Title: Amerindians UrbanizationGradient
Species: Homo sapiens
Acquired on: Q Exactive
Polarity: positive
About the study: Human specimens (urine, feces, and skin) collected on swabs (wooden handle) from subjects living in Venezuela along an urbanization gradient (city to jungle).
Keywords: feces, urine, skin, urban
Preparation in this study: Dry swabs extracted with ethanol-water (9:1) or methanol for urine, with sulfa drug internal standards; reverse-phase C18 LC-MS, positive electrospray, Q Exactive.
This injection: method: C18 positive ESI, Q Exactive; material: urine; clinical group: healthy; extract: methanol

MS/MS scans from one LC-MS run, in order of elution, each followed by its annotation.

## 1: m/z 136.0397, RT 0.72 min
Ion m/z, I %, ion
54.0344, 1.0, 
56.9654, 3.1, 
58.0293, 1.2, 
67.0547, 1.1, 
79.0183, 1.4, 
79.0546, 3.8, 
80.0498, 30.2, C5H6N+ (loss of C2O2)
81.0702, 3.8, 
88.0234, 1.2, 
91.0544, 46.5, 
92.0579, 1.4, 
93.0701, 3.3, 
95.0367, 1.1, 
95.0493, 1.5, 
96.0445, 1.5, 
105.0337, 2.1, 
107.0493, 1.2, 
107.0689, 1.5, 
107.0857, 4.8, 
108.0446, 48.2, C6H6NO+ (loss of CO)
108.0892, 1.2, 
109.0482, 1.2, 
109.0650, 5.9, 
118.0652, 1.8, 
119.0493, 1.8, 
123.0315, 2.8, 
124.0395, 3.4, 
126.0552, 8.4, 
136.0396, 100.0, precursor
Assignment: Composition C7H6NO2+; not identified further. (p = 0.98)

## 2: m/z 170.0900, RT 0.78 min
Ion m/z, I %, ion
55.0549, 13.3, C4H7+
67.0547, 6.0, C5H7+
69.0704, 4.9, C5H9+
71.0496, 5.4, C4H7O+ (loss of C3H5N3O)
72.0812, 6.4, C4H10N+ (loss of C3H2N2O2)
79.0546, 10.3, C6H7+ (loss of CH5N3O2)
81.0702, 19.7, C6H9+ (loss of CH3N3O2)
83.0495, 6.6, C5H7O+ (loss of C2H5N3O)
83.0858, 5.9, C6H11+ (loss of CHN3O2)
93.0702, 4.6, 
94.0290, 28.2, C5H4NO+ (loss of C2H8N2O)
95.0130, 100.0, C5H3O2+ (loss of C2H9N3)
95.0858, 6.1, 
96.0684, 20.4, 
97.0651, 5.6, C6H9O+ (loss of CH3N3O)
97.0763, 5.6, C5H9N2+ (loss of C2H3NO2)
97.1014, 6.8, 
100.0759, 13.0, C5H10NO+ (loss of C2H2N2O)
107.0494, 10.9, 
107.0858, 8.0, 
109.0652, 6.9, 
109.0763, 27.4, C6H9N2+ (loss of CH3NO2)
109.1013, 7.9, 
111.0443, 9.9, C6H7O2+ (loss of CH5N3)
123.0807, 7.2, 
123.1170, 6.0, 
124.0396, 40.2, C6H6NO2+ (loss of CH6N2)
124.0760, 9.6, 
124.0871, 14.1, C6H10N3+ (loss of CH2O2)
125.0601, 9.1, 
126.1028, 11.5, C6H12N3+ (loss of CO2)
133.1014, 6.0, 
135.0443, 4.7, 
151.1121, 4.8, 
152.0703, 5.2, 
170.0930, 43.4, precursor
Assignment: Likely formula C7H11N3O2 ([M+H]+, ion C7H12N3O2+). (p = 0.90)

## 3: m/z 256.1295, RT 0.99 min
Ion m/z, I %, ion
82.0654, 2.2, 
84.0810, 34.6, C5H10N+
105.0337, 27.5, C7H5O+
106.0370, 4.1, 
112.0507, 61.6, C4H6N3O+
121.0286, 2.5, 
126.0914, 2.4, 
134.0966, 7.8, C9H12N+
148.1123, 6.7, C10H14N+
150.0919, 3.7, 
151.0869, 100.0, C8H11N2O+
152.0906, 3.2, 
167.1177, 2.3, 
168.1135, 76.0, C8H14N3O+ (loss of C3H4O3)
169.1179, 2.2, 
175.1234, 7.2, 
177.0550, 4.5, C10H9O3+ (loss of CH9N3O)
192.1008, 2.9, 
209.0966, 37.5, 
209.1264, 4.7, 
210.1001, 12.7, 
210.1241, 34.9, C10H16N3O2+ (loss of CH2O2)
213.1234, 2.4, 
214.1189, 11.5, C9H16N3O3+ (loss of C2H2O)
238.1197, 10.4, C11H16N3O3+ (loss of H2O)
256.1295, 8.9, precursor
Assignment: Likely formula C11H17N3O4 ([M+H]+, ion C11H18N3O4+). (p = 0.80).
Ranked candidates for C11H17N3O4 [M+H]+: CC(=O)NC(CCCCNC(=O)CC#N)C(=O)O (in silico) 0.21; none of these 0.79

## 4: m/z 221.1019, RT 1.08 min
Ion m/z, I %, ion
55.0549, 23.6, C4H7+
57.0341, 7.9, C3H5O+
67.0546, 4.8, C5H7+
69.0702, 4.9, C5H9+
81.0702, 5.8, C6H9+
83.0494, 26.8, C5H7O+
86.0603, 4.5, 
91.0544, 8.7, C7H7+
93.0700, 7.4, C7H9+
95.0859, 5.0, C7H11+
97.0651, 5.2, C6H9O+
101.0599, 100.0, C5H9O2+
102.0553, 5.5, 
105.0337, 19.5, C7H5O+
105.0700, 5.6, C8H9+
107.0856, 10.2, C8H11+
111.0443, 82.6, C6H7O2+
119.0494, 6.0, C8H7O+
119.0858, 4.7, 
121.0288, 5.8, C7H5O2+
121.0650, 6.3, C8H9O+
121.1013, 7.7, 
123.0805, 5.8, C8H11O+ (loss of CH6O5)
129.0548, 74.8, C6H9O3+ (loss of C3H8O3)
139.0758, 6.0, C8H11O2+ (loss of CH6O4)
147.0447, 5.6, 
147.0554, 10.2, 
147.0658, 33.1, C6H11O4+ (loss of C3H6O2)
149.0962, 5.3, 
151.0394, 6.8, C8H7O3+ (loss of CH10O3)
158.0601, 11.1, 
161.1329, 7.6, 
167.1069, 4.9, 
175.0873, 27.1, 
178.1226, 5.3, 
203.0918, 43.7, C9H15O5+ (loss of H2O)
Assignment: Composition C9H17O6+; not identified further. (p = 1.00)

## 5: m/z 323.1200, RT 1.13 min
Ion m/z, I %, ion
60.0813, 1.7, C3H10N+
69.0705, 0.7, 
70.0656, 0.6, 
85.0288, 3.4, C4H5O2+
114.0661, 0.6, 
116.0703, 0.8, 
118.0651, 0.6, 
120.0812, 0.5, 
121.0288, 1.9, C7H5O2+
123.0530, 6.3, C4H8N2NaO+
135.0816, 0.6, 
135.0921, 1.8, C8H11N2+
144.1018, 0.8, 
151.0483, 5.6, C5H8N2NaO2+
152.0320, 10.9, C5H7NNaO3+
163.0873, 4.3, C9H11N2O+
169.0588, 6.0, C5H10N2NaO3+
176.0689, 4.5, C8H11NNaO2+
177.0530, 0.8, 
181.0977, 2.2, C9H13N2O2+
195.0632, 8.8, C8H12NaO4+
237.9920, 0.5, 
265.1181, 2.3, C13H17N2O4+ (loss of H3NaO2)
278.0997, 6.2, C12H17NNaO5+ (loss of CH3NO)
306.0948, 21.5, C13H17NNaO6+ (loss of NH3)
323.1217, 100.0, precursor
Assignment: Likely formula C13H20N2O6 ([M+Na]+, ion C13H20N2NaO6+). Class: Carboxylic acids and derivatives. (p = 0.96)

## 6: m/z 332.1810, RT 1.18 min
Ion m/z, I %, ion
72.0812, 30.8, C4H10N+
85.0287, 4.9, C4H5O2+
86.0967, 32.1, C5H12N+
88.0397, 4.8, C3H6NO2+
98.9754, 6.6, 
102.0552, 18.4, C4H8NO2+
114.0551, 3.6, 
116.9863, 4.5, 
118.0863, 4.3, C5H12NO2+
128.0708, 8.1, C6H10NO2+
132.1022, 4.3, C6H14NO2+
141.0117, 35.5, 
141.1025, 6.6, C7H13N2O+
144.9811, 11.1, 
145.0288, 5.7, C9H5O2+
155.1184, 5.2, C8H15N2O+
156.1021, 10.6, C8H14NO2+
158.9968, 13.4, 
162.9921, 11.4, 
169.0070, 61.2, 
170.0816, 4.0, C8H12NO3+
170.1180, 20.6, C9H16NO2+
173.0925, 21.0, C7H13N2O3+
177.0073, 10.3, 
177.0551, 18.4, C10H9O3+
187.1081, 55.6, C8H15N2O3+
201.0332, 33.8, 
201.0875, 7.6, C8H13N2O4+
203.1395, 3.5, 
205.0026, 9.4, 
215.1033, 11.7, C9H15N2O4+
215.1396, 100.0, C10H19N2O3+
216.1427, 3.7, 
223.0121, 3.3, 
243.1341, 15.3, C11H19N2O4+ (loss of C3H7NO2)
265.0231, 6.9, 
Assignment: Likely formula C14H25N3O6 ([M+H]+, ion C14H26N3O6+). (p = 0.90)

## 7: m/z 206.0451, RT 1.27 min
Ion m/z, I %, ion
60.0449, 3.2, 
111.0441, 3.9, 
118.0652, 5.9, C8H8N+ (loss of C2O4)
122.0602, 12.7, C7H8NO+ (loss of C3O3)
129.0547, 28.1, 
131.0493, 8.9, C9H7O+ (loss of CHNO3)
132.0444, 3.6, 
132.0809, 3.1, 
136.0759, 2.5, 
144.0810, 6.8, 
146.0602, 43.5, 
147.0444, 18.2, C9H7O2+ (loss of CHNO2)
147.0632, 8.9, 
159.0920, 4.2, 
164.0708, 4.2, 
170.0602, 2.7, 
171.0653, 4.0, 
178.0501, 99.7, C9H8NO3+ (loss of CO)
179.0536, 2.7, 
188.0708, 52.7, 
189.0745, 18.8, 
206.0451, 100.0, precursor
Assignment: Composition C10H8NO4+; not identified further. (p = 1.00).
Ranked candidates for C10H7NO4 [M+H]+: xanthurenic acid, O=C(O)c1cc(O)c2cccc(O)c2n1 0.30; (8-hydroxy-4-oxo-1H-quinolin-2-yl) formate, O=COc1cc(=O)c2cccc(O)c2[nH]1 0.06; N-(7-hydroxy-2-oxochromen-3-yl)formamide, O=CNc1cc2ccc(O)cc2oc1=O (in silico) 0.03; none of these 0.61

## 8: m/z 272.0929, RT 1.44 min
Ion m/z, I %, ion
57.0340, 2.1, C3H5O+
67.0547, 2.1, C5H7+
81.0701, 4.1, C6H9+
84.0445, 2.3, C4H6NO+
85.0286, 3.2, C4H5O2+
87.0440, 2.0, C4H7O2+
91.0541, 2.2, C7H7+
93.0700, 2.5, C7H9+
95.0855, 2.3, C7H11+
105.0337, 17.1, C7H5O+
105.0697, 2.1, C8H9+
109.1011, 2.4, C8H13+
111.0806, 1.3, C7H11O+
113.0599, 2.6, C6H9O2+
116.0706, 1.3, C5H10NO2+
123.0805, 2.7, C8H11O+
125.0598, 2.1, C7H9O2+
130.0498, 2.8, C5H8NO3+
131.0860, 1.9, C10H11+
147.0420, 3.8, 
151.0757, 5.3, C9H11O2+
152.0322, 8.8, C5H7NNaO3+
163.0754, 2.8, C10H11O2+
186.0200, 26.4, C5H9NNaO3S+ (loss of C5H10O)
189.1277, 2.0, 
191.0679, 2.2, 
208.0060, 2.2, 
208.0703, 2.0, 
209.0963, 8.6, 
215.0233, 4.0, 
217.1225, 2.9, 
235.1329, 5.0, 
236.1341, 2.5, 
253.1418, 1.8, 
255.1024, 5.9, 
272.0926, 100.0, precursor
Assignment: Likely formula C10H19NO4S ([M+Na]+, ion C10H19NNaO4S+). Class: Carboxylic acids and derivatives. (p = 0.97)

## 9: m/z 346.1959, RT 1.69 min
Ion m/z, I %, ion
57.0340, 2.8, 
60.0813, 7.1, C3H10N+
71.0496, 2.3, 
72.0811, 19.0, C4H10N+
79.0546, 2.2, 
85.0286, 31.4, C4H5O2+
88.0394, 2.0, 
91.0543, 2.0, 
93.0701, 3.8, 
97.0649, 2.0, 
102.0551, 10.6, C4H8NO2+
107.0492, 3.3, 
107.0858, 7.8, C8H11+
121.1015, 5.8, C9H13+
127.0866, 2.1, 
135.0806, 3.7, 
141.1022, 4.2, C7H13N2O+
142.0865, 9.4, C7H12NO2+
144.1020, 2.6, 
149.0963, 6.6, C10H13O+
153.0916, 3.2, 
156.1022, 21.8, C8H14NO2+
167.1069, 5.4, C10H15O2+
169.0849, 2.3, 
184.0970, 3.5, 
201.1236, 100.0, C9H17N2O3+
202.1268, 3.6, 
229.1186, 14.5, C10H17N2O4+
Assignment: Likely formula C15H27N3O6 ([M+H]+, ion C15H28N3O6+). Class: Polypeptides. (p = 0.95).
Ranked candidates for C15H27N3O6 [M+H]+: COC(=O)CC(N)C(=O)NC(C(=O)NC(C(=O)O)C(C)C)C(C)C (in silico) 0.07; Asp-Leu-Val, CC(C)CC(NC(=O)C(N)CC(=O)O)C(=O)NC(C(=O)O)C(C)C 0.03; none of these 0.90

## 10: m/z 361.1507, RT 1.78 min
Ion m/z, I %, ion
60.0813, 2.4, 
85.0286, 7.1, C4H5O2+
93.0700, 3.7, 
97.0649, 2.4, 
107.0857, 7.6, C8H11+
109.0650, 100.0, C7H9O+
110.0682, 3.1, 
121.0649, 5.9, C8H9O+
121.1014, 4.8, C9H13+
123.0806, 6.6, C8H11O+
131.0857, 3.3, 
139.0756, 6.8, C8H11O2+
141.0184, 6.2, C6H5O4+
149.0599, 3.6, 
149.0963, 16.5, C10H13O+
157.0861, 2.3, 
167.1069, 22.0, C10H15O2+
185.0816, 3.5, 
185.1171, 11.1, C10H17O3+
265.1072, 3.3, 
Assignment: Likely formula C16H24O9 ([M+H]+, ion C16H25O9+). (p = 0.94)

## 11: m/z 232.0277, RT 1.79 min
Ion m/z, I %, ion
83.0858, 2.5, 
85.0286, 3.0, 
91.0544, 3.0, 
110.0602, 41.6, C6H8NO+
134.0602, 9.0, C8H8NO+ (loss of H2O4S)
151.0632, 7.0, 
152.0709, 100.0, C8H10NO2+ (loss of SO3)
153.0743, 2.7, 
158.0967, 9.2, 
168.1021, 3.5, 
175.0968, 5.0, 
186.1125, 2.9, 
188.0709, 3.2, 
214.0863, 3.9, 
214.1077, 2.0, 
232.0277, 32.0, precursor
Assignment: Likely formula C8H9NO5S ([M+H]+, ion C8H10NO5S+). (p = 0.99).
Ranked candidates for C8H9NO5S [M+H]+: Paracetamol sulfate, CC(=O)Nc1ccc(OS(=O)(=O)O)cc1 0.28; CC(=O)c1cc(N)ccc1OS(=O)(=O)O (in silico) 0.05; none of these 0.67

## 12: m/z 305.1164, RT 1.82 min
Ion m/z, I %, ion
60.0813, 6.4, C3H10N+
72.0812, 16.4, C4H10N+
80.0497, 7.1, C5H6N+
84.0447, 7.0, C4H6NO+
84.0810, 13.4, C5H10N+
85.0286, 62.5, C4H5O2+
86.0319, 4.1, 
97.0108, 6.4, C5H5S+
97.1013, 7.7, C7H13+
102.0551, 5.7, C4H8NO2+
114.0374, 10.3, C5H8NS+
118.0864, 11.0, C5H12NO2+
125.0963, 8.6, C8H13O+
130.0501, 4.7, C5H8NO3+
142.0323, 100.0, C6H8NOS+
143.0704, 5.0, C7H11O3+
143.1069, 4.5, C8H15O2+
145.1012, 3.7, 
158.0636, 13.6, C7H12NOS+
160.0429, 26.6, C6H10NO2S+
169.1009, 3.4, 
170.0273, 42.4, C7H8NO2S+
187.1117, 5.0, 
191.1068, 7.1, 
203.0551, 3.2, 
205.1227, 4.7, 
215.1071, 6.0, 
227.1281, 7.8, C12H19O4+ (loss of H2N2OS)
233.1176, 10.4, 
241.1008, 58.7, C11H17N2O2S+ (loss of CH2O2 + H2O)
251.1281, 10.6, 
259.1117, 8.1, C11H19N2O3S+ (loss of CH2O2)
269.0966, 4.0, C12H17N2O3S+ (loss of 2 H2O)
269.1371, 3.6, 
287.1068, 6.3, C12H19N2O4S+ (loss of H2O)
305.1159, 24.9, precursor
Assignment: Composition C12H21N2O5S+; not identified further. Class: Carboxylic acids and derivatives. (p = 0.99)

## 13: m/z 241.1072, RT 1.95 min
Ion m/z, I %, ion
71.0496, 51.7, C4H7O+
79.0545, 47.9, C6H7+
81.0338, 38.0, C5H5O+
81.0702, 43.6, C6H9+
83.0494, 98.1, C5H7O+
91.0543, 54.2, C7H7+
93.0701, 44.6, C7H9+
95.0493, 68.4, C6H7O+
95.0857, 27.5, C7H11+
97.0650, 22.8, C6H9O+
99.0804, 25.2, C6H11O+
105.0338, 53.1, C7H5O+
105.0701, 24.3, C8H9+
107.0856, 29.5, C8H11+
113.0597, 49.7, C6H9O2+
117.0700, 61.9, C9H9+
119.0856, 31.4, C9H11+
121.0649, 39.1, C8H9O+
123.0442, 46.7, C7H7O2+
131.0858, 50.7, C10H11+
135.0806, 61.9, C9H11O+
137.0962, 28.9, C9H13O+
145.0651, 34.0, C10H9O+ (loss of C2H8O4)
147.0443, 57.3, C9H7O2+ (loss of C3H10O3)
149.0964, 38.5, C10H13O+ (loss of C2H4O4)
159.0807, 78.1, C11H11O+ (loss of CH6O4)
163.0755, 100.0, C10H11O2+ (loss of C2H6O3)
165.0550, 44.2, C9H9O3+ (loss of C3H8O2)
177.0912, 91.1, C11H13O2+ (loss of CH2O2 + H2O)
181.0862, 88.5, C10H13O3+ (loss of C2H4O2)
187.0757, 56.5, C12H11O2+ (loss of 3 H2O)
195.1015, 38.3, C11H15O3+ (loss of CH2O2)
195.1498, 56.7, 
205.0860, 81.0, C12H13O3+ (loss of 2 H2O)
223.0966, 70.0, C12H15O4+ (loss of H2O)
241.1060, 79.8, precursor
Assignment: Likely formula C12H16O5 ([M+H]+, ion C12H17O5+). (p = 0.75)

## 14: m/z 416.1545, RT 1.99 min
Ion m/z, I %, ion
85.0286, 4.1, C4H5O2+
131.0493, 17.7, C9H7O+
136.0758, 3.4, 
137.0599, 9.1, C8H9O2+
141.0184, 3.2, 
145.0650, 2.1, 
161.0601, 3.5, 
163.0757, 59.4, C10H11O2+
177.0913, 4.0, C11H13O2+
205.0863, 20.0, C12H13O3+
223.0969, 100.0, C12H15O4+
224.1004, 4.4, 
Assignment: Likely formula C18H22O10 ([M+NH4]+, ion C18H26NO10+). Class: Organooxygen compounds. (p = 0.99).
Ranked candidates for C18H22O10 [M+NH4]+: COc1cc(CC2CCC(=O)O2)ccc1OC1OC(C(=O)O)C(O)C(O)C1O 0.25; COc1ccc(CC2CCC(=O)O2)cc1OC1OC(C(=O)O)C(O)C(O)C1O 0.07; none of these 0.68

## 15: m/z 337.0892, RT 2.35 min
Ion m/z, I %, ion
60.0813, 16.0, 
67.0547, 8.0, C5H7+
69.0702, 9.5, C5H9+
71.0495, 9.7, C4H7O+
81.0701, 8.0, C6H9+
84.0446, 13.9, 
85.0286, 62.2, C4H5O2+
88.0396, 8.1, 
93.0701, 10.6, C7H9+
94.0653, 29.8, 
95.0857, 25.5, C7H11+
109.1013, 14.2, C8H13+
111.0806, 8.8, C7H11O+
119.0857, 16.6, C9H11+
122.0272, 30.7, 
125.0961, 24.7, C8H13O+
130.0501, 38.8, 
131.0532, 8.3, 
133.0419, 11.9, 
137.0964, 38.2, C9H13O+
138.0999, 8.1, 
148.0758, 42.9, 
155.1069, 40.8, C9H15O2+
156.1109, 8.8, 
161.0577, 77.0, C8H10NaO2+
164.0381, 13.1, 
176.0710, 42.1, 
181.0110, 24.4, C6H6NaO5+
199.0214, 100.0, C6H8NaO6+
213.0944, 13.5, 
231.1052, 35.5, 
232.1086, 10.3, 
272.1313, 8.2, 
278.1027, 10.5, 
319.1527, 23.5, 
337.0893, 49.3, precursor
Assignment: Likely formula C14H18O8 ([M+Na]+, ion C14H18NaO8+). Class: Organooxygen compounds. (p = 0.95)

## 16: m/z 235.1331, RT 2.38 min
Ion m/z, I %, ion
67.0553, 7.9, C5H7+
79.0545, 12.4, C6H7+
81.0702, 12.3, C6H9+
91.0543, 15.9, C7H7+
93.0701, 14.6, C7H9+
105.0700, 20.4, C8H9+
107.0493, 11.9, C7H7O+
107.0857, 8.7, C8H11+
109.0649, 10.0, C7H9O+
117.0699, 9.3, C9H9+
119.0857, 15.0, C9H11+
121.0650, 24.0, C8H9O+
123.0806, 11.3, C8H11O+
129.0700, 19.1, C10H9+
131.0856, 10.6, C10H11+
133.0650, 28.6, C9H9O+
133.1014, 10.5, C10H13+
135.0805, 16.0, 
143.0857, 13.4, C11H11+ (loss of C3H8O3)
147.0807, 9.3, C10H11O+ (loss of C4H8O2)
147.1170, 17.8, C11H15+ (loss of C3H4O3)
151.0758, 11.4, C9H11O2+ (loss of C5H8O)
157.1017, 24.7, C12H13+ (loss of C2H6O3)
161.0962, 8.9, C11H13O+ (loss of C3H6O2)
161.1328, 9.6, C12H17+ (loss of C2H2O3)
171.1171, 65.1, C13H15+ (loss of CH2O2 + H2O)
175.0757, 90.1, C11H11O2+ (loss of C3H8O)
175.1114, 27.6, C12H15O+ (loss of C2H4O2)
177.1278, 12.0, 
181.1016, 16.2, C14H13+ (loss of 3 H2O)
189.1276, 60.9, C13H17O+ (loss of CH2O2)
191.0826, 8.5, 
199.1121, 36.0, C14H15O+ (loss of 2 H2O)
217.0982, 11.5, 
217.1227, 100.0, C14H17O2+ (loss of H2O)
235.1322, 72.0, precursor
Assignment: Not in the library, but it fragments like parthenolide (C=C1C(=O)OC2C1CCC(C)=CCCC1(C)OC21) offset by -14.0157 = -CH2. Ion C14H19O3+, neutral C14H18O3. Most simply one CH2 fewer (demethylated form or lower homolog), position undetermined. Treat the relationship as a lead only.

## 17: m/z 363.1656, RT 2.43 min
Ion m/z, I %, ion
67.0547, 3.7, 
69.0704, 2.7, 
71.0496, 4.2, C4H7O+
71.0859, 2.9, 
81.0702, 7.4, C6H9+
85.0287, 3.1, 
91.0543, 3.0, 
93.0700, 3.9, 
99.0806, 3.6, 
105.0701, 3.6, 
107.0857, 6.8, C8H11+
109.0650, 2.0, 
109.1014, 14.6, C8H13+
123.1170, 7.7, C9H15+
133.1014, 22.1, C10H13+
137.0600, 5.4, C8H9O2+
141.0184, 2.2, 
141.1276, 76.4, C9H17O+
142.1310, 2.2, 
151.1121, 17.3, C10H15O+
169.0864, 11.7, C9H13O3+
169.1226, 100.0, C10H17O2+
170.1263, 3.8, 
187.1332, 5.4, C10H19O3+
Assignment: Likely formula C16H26O9 ([M+H]+, ion C16H27O9+). (p = 0.86)

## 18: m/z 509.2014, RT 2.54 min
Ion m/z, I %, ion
85.0286, 3.4, 
105.0701, 2.9, 
107.0493, 19.3, C7H7O+
121.0650, 12.8, C8H9O+
133.0650, 100.0, C9H9O+
134.0684, 3.1, 
135.0806, 2.8, 
137.0599, 56.3, C8H9O2+
141.0184, 4.3, C6H5O4+
145.0652, 4.6, C10H9O+
157.0653, 3.5, 
159.0808, 2.2, 
163.0756, 6.4, C10H11O2+
171.0805, 2.1, 
173.0963, 4.8, C12H13O+
177.0912, 4.5, C11H13O2+
189.0912, 10.4, C12H13O2+
265.1223, 12.4, C18H17O2+
297.1482, 28.0, C19H21O3+
Assignment: Likely formula C25H32O11 ([M+H]+, ion C25H33O11+). (p = 0.96)
